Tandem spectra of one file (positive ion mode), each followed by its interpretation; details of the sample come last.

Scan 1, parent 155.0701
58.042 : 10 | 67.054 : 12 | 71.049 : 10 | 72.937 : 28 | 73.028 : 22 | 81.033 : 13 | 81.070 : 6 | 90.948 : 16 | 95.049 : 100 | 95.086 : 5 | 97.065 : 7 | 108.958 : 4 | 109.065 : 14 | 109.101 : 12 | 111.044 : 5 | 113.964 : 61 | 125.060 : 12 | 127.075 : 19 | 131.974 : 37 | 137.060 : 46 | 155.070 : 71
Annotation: The ion is C8H11O3+. Confidence 1.00. Elutes at 9.9 min.
Peak assignments: 67.054 C5H7+ loss of C3H4O3; 71.049 C4H7O+ loss of C4H4O2; 73.028 C3H5O2+ loss of C5H6O; 81.033 C5H5O+ loss of C3H6O2; 81.070 C6H9+ loss of C2H2O3; 95.049 C6H7O+ loss of C2H4O2; 97.065 C6H9O+ loss of C2H2O2; 109.065 C7H9O+ loss of CH2O2; 111.044 C6H7O2+ loss of C2H4O; 125.060 C7H9O2+ loss of CH2O; 127.075 C7H11O2+ loss of CO; 137.060 C8H9O2+ loss of H2O; 155.070 C8H11O3+ (precursor)

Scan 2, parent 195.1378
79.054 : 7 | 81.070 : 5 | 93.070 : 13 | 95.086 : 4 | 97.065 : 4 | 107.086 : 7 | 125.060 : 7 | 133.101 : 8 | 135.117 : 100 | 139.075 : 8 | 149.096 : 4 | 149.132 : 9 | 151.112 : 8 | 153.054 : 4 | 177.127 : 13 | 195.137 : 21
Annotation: The ion is C12H19O2+. Confidence 1.00. Elutes at 9.9 min.
Peak assignments: 79.054 C6H7+; 81.070 C6H9+; 93.070 C7H9+; 95.086 C7H11+; 97.065 C6H9O+ loss of C6H10O; 107.086 C8H11+ loss of C4H8O2; 125.060 C7H9O2+ loss of C5H10; 133.101 C10H13+ loss of C2H6O2; 135.117 C10H15+ loss of C2H4O2; 139.075 C8H11O2+ loss of C4H8; 149.096 C10H13O+ loss of C2H6O; 149.132 C11H17+ loss of CH2O2; 151.112 C10H15O+ loss of C2H4O; 177.127 C12H17O+ loss of H2O; 195.137 C12H19O2+ (precursor)

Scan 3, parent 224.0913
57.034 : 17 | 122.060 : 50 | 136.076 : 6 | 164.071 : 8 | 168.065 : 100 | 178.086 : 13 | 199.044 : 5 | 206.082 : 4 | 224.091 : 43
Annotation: Likely formula C11H13NO4 ([M+H]+, ion C11H14NO4+). Likely class: Carboxylic acids and derivatives. Confidence 0.98. Elutes at 9.9 min.
Peak assignments: 57.034 C3H5O+; 122.060 C7H8NO+; 136.076 C8H10NO+ loss of C3H4O3; 164.071 C9H10NO2+ loss of C2H4O2; 168.065 C8H10NO3+ loss of C3H4O; 178.086 C10H12NO2+ loss of CH2O2; 206.082 C11H12NO3+ loss of H2O; 224.091 C11H14NO4+ (precursor)
Chance of each structure for C11H13NO4 [M+H]+: 2-(4-hydroxy-N-propanoylanilino)acetic acid, CCC(=O)N(CC(=O)O)c1ccc(O)cc1, p=0.19; 2-[4-hydroxy-3-(propanoylamino)phenyl]acetic acid, CCC(=O)Nc1cc(CC(=O)O)ccc1O, p=0.12; 2-(4-hydroxyphenyl)-2-(propanoylamino)acetic acid, CCC(=O)NC(C(=O)O)c1ccc(O)cc1, p=0.07; none of these, p=0.62

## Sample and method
Source: Homo sapiens
Treatment: vegan diet
Method: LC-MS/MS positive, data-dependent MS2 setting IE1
Extract: lyophilized
Material: stool
Data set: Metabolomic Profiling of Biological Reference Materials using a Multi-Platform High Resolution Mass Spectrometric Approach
